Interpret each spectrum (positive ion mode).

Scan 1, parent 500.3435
75.045|53 C3H7O2+
101.060|999 C5H9O2+
113.060|58 C6H9O2+
115.076|126 C6H11O2+
117.055|65 C5H9O3+
117.091|79 C6H13O2+
133.086|101 C6H13O3+
173.117|128 C9H17O3+
175.097|65 C8H15O4+
191.128|53 C9H19O4+
Identity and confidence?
C23H50NO10+; most likely C23H46O10 as [M+NH4]+. No structure assigned. Eluted at 307 s.

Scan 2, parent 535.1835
89.060|265 C4H9O2+
121.029|13
133.086|69 C6H13O3+
149.023|999 C8H5O3+
151.034|57
193.050|651 C10H9O4+
237.076|180 C12H13O5+
281.102|377 C14H17O6+
429.117|12
473.143|24
Identity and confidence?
Composition C26H31O12+; not identified further. Likely class: Carboxylic acids and derivatives. Eluted at 309 s.

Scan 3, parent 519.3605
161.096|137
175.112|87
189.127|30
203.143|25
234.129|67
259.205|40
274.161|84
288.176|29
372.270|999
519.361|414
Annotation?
No confident match or formula. Eluted at 307 s.

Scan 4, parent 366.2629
87.045|52 C4H7O2+
88.076|118 C4H10NO+
106.087|898 C4H12NO2+
148.097|217 C6H14NO3+
163.075|119 C10H11O2+
177.091|454 C11H13O2+
191.107|418 C12H15O2+
205.122|189 C13H17O2+
261.185|672 C17H25O2+
366.264|999 C21H36NO4+ (precursor)
What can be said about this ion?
C21H36NO4+; most likely C21H35NO4 as [M+H]+. No structure assigned. Eluted at 301 s.

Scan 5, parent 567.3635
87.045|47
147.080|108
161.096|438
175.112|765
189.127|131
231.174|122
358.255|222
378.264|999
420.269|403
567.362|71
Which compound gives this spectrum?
Unknown. Eluted at 335 s.

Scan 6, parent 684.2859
89.060|622 C4H9O2+
133.086|201 C6H13O3+
149.023|999 C8H5O3+
177.112|81 C8H17O4+
193.049|353 C10H9O4+
237.075|169 C12H13O5+
281.102|258 C14H17O6+
325.128|114 C16H21O7+
473.144|125
561.195|69
What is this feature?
C32H46NO15+; most likely C32H42O15 as [M+NH4]+. No structure assigned. Eluted at 319 s.
Candidates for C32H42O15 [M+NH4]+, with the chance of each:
O=C(OCCOCCO)c1ccccc1C(=O)OCCOCCOC(=O)c1ccccc1C(=O)OCCOCCOCCOCCO (in silico) (0.16)
not listed (0.84)

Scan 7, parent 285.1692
139.039|64 C7H7O3+
141.091|48 C8H13O2+
183.101|274 C10H15O3+
195.101|999 C11H15O3+ (loss of C4H10O2)
221.153|137 C14H21O2+ (loss of CH2O2 + H2O)
223.133|54 C13H19O3+ (loss of C2H6O2)
237.148|44 C14H21O3+ (loss of CH4O2)
249.148|446 C15H21O3+ (loss of 2 H2O)
267.159|423 C15H23O4+ (loss of H2O)
285.169|61 C15H25O5+ (precursor)
Identity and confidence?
C15H25O5+; most likely C15H24O5 as [M+H]+. No structure assigned. Eluted at 327 s.

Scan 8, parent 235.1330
133.101|149 C10H13+
152.947|76
153.055|129 C8H9O3+ (loss of C6H10)
161.096|74 C11H13O+ (loss of C3H6O2)
170.958|88
171.117|44 C13H15+ (loss of CH2O2 + H2O)
189.127|212 C13H17O+ (loss of CH2O2)
207.137|38
217.122|61 C14H17O2+ (loss of H2O)
235.133|999 C14H19O3+ (precursor)
What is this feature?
Composition C14H19O3+; not identified further. Eluted at 304 s.

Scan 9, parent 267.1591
137.096|18
139.039|83 C7H7O3+
141.091|73 C8H13O2+
149.096|41 C10H13O+
183.101|78 C10H15O3+ (loss of C5H8O)
193.159|33
195.101|999 C11H15O3+ (loss of C4H8O)
221.153|256 C14H21O2+ (loss of CH2O2)
249.148|389 C15H21O3+ (loss of H2O)
267.159|683 C15H23O4+ (precursor)
Annotation?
Composition C15H23O4+; not identified further. Eluted at 330 s.

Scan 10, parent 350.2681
87.045|71 C4H7O2+
118.086|235 C5H12NO2+
147.080|153 C10H11O+
149.096|65 C10H13O+
161.096|432 C11H13O+
175.112|593 C12H15O+
189.127|199 C13H17O+
233.190|82 C16H25O+
245.190|102 C17H25O+
350.269|999 C21H36NO3+ (precursor)
What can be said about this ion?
Ion formula probably C21H36NO3+. Eluted at 327 s.

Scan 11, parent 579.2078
89.060|335 C4H9O2+
133.086|46 C6H13O3+
149.023|999 C8H5O3+
177.112|12
193.049|346 C10H9O4+
237.075|125 C12H13O5+
281.102|225 C14H17O6+
325.128|17
473.144|147 C24H25O10+
Identity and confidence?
Composition C28H35O13+; not identified further. Eluted at 316 s.

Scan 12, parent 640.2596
89.060|511 C4H9O2+
133.086|265 C6H13O3+
149.023|999 C8H5O3+
177.112|30
193.049|415 C10H9O4+
237.076|196 C12H13O5+
281.102|332 C14H17O6+
325.128|59 C16H21O7+
473.144|80
517.170|108
Best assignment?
C30H42NO14+; most likely C30H38O14 as [M+NH4]+. No structure assigned. Likely class: Benzene and substituted derivatives. Eluted at 318 s.

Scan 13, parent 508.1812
89.060|211 C4H9O2+
133.086|28
149.023|999 C8H5O3+
193.049|847 C10H9O4+
237.076|390 C12H13O5+
281.102|186 C14H17O6+
359.259|17
360.260|22
361.262|27
473.144|68 C24H25O10+ (loss of H2O + NH3)
What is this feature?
C24H30NO11+; most likely C24H26O11 as [M+NH4]+. No structure assigned. Likely class: Carboxylic acids and derivatives. Eluted at 308 s.

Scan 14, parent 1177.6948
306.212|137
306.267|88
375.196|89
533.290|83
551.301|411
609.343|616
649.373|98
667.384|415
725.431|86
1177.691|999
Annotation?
No annotation. Eluted at 316 s.

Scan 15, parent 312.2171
139.039|22
141.091|25
149.096|13
183.101|42 C10H15O3+
193.159|11
195.101|539 C11H15O3+
221.153|135 C14H21O2+ (loss of C3H9NO2)
249.148|274 C15H21O3+ (loss of C2H9NO)
267.159|999 C15H23O4+ (loss of C2H7N)
Annotation?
Composition C17H30NO4+; not identified further. Eluted at 334 s.

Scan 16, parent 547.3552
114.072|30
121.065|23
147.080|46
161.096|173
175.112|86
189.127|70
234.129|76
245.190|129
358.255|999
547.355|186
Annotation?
No confident match or formula. Eluted at 324 s.

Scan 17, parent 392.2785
87.045|83 C4H7O2+
105.070|84 C8H9+
119.086|65 C9H11+
133.101|70 C10H13+
147.080|231 C10H11O+
161.096|846 C11H13O+
175.112|525 C12H15O+
189.127|245 C13H17O+
245.190|147 C17H25O+
392.279|999 C23H38NO4+ (precursor)
Annotation?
The ion is best explained as C23H38NO4+. Eluted at 305 s.

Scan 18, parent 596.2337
89.060|290 C4H9O2+
109.029|30
133.086|39
149.023|999 C8H5O3+
193.049|321 C10H9O4+
237.075|140 C12H13O5+
281.102|453 C14H17O6+
429.118|44
473.144|305
517.170|41 C26H29O11+ (loss of C2H9NO2)
Annotation?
C28H38NO13+; most likely C28H34O13 as [M+NH4]+. No structure assigned. Eluted at 322 s.
Candidates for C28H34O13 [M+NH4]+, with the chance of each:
O=C(OCCOCCO)c1ccccc1C(=O)OCCOCCOC(=O)c1ccccc1C(=O)OCCOCCO (0.14)
not listed (0.86)

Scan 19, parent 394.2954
87.045|222 C4H7O2+
88.076|225 C4H10NO+
121.065|13
148.097|999 C6H14NO3+
149.096|142 C10H13O+
163.112|74 C11H15O+
177.127|18
191.143|11
247.205|95 C17H27O+
394.295|144 C23H40NO4+ (precursor)
Which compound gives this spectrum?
Ion formula probably C23H40NO4+. Eluted at 330 s.

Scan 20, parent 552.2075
89.060|261 C4H9O2+
133.086|62 C6H13O3+
149.023|999 C8H5O3+
193.049|597 C10H9O4+
237.075|212 C12H13O5+
281.102|415 C14H17O6+
429.118|44
473.144|50 C24H25O10+ (loss of C2H9NO2)
517.170|20
What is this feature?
C26H34NO12+; most likely C26H30O12 as [M+NH4]+. No structure assigned. Likely class: Carboxylic acids and derivatives. Eluted at 308 s.

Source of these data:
Organisms in the study include: Streptomyces, Micromonospora, Actinomadura, Verrucosispora
Mass spectrometer: Q Exactive
Preparation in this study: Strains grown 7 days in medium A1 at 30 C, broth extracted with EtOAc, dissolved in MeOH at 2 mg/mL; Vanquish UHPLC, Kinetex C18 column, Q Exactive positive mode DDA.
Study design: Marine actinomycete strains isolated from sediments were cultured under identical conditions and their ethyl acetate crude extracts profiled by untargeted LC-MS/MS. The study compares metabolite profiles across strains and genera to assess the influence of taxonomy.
Run details: extract: ethyl acetate; method: Q Exactive, C18, positive mode; strain: PTE-011; time: 7 days; medium: medium A1; material: bacterial culture crude extract
Data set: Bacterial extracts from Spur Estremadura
Tags: Spur Estremadura, Bacteria, Marine bacteria
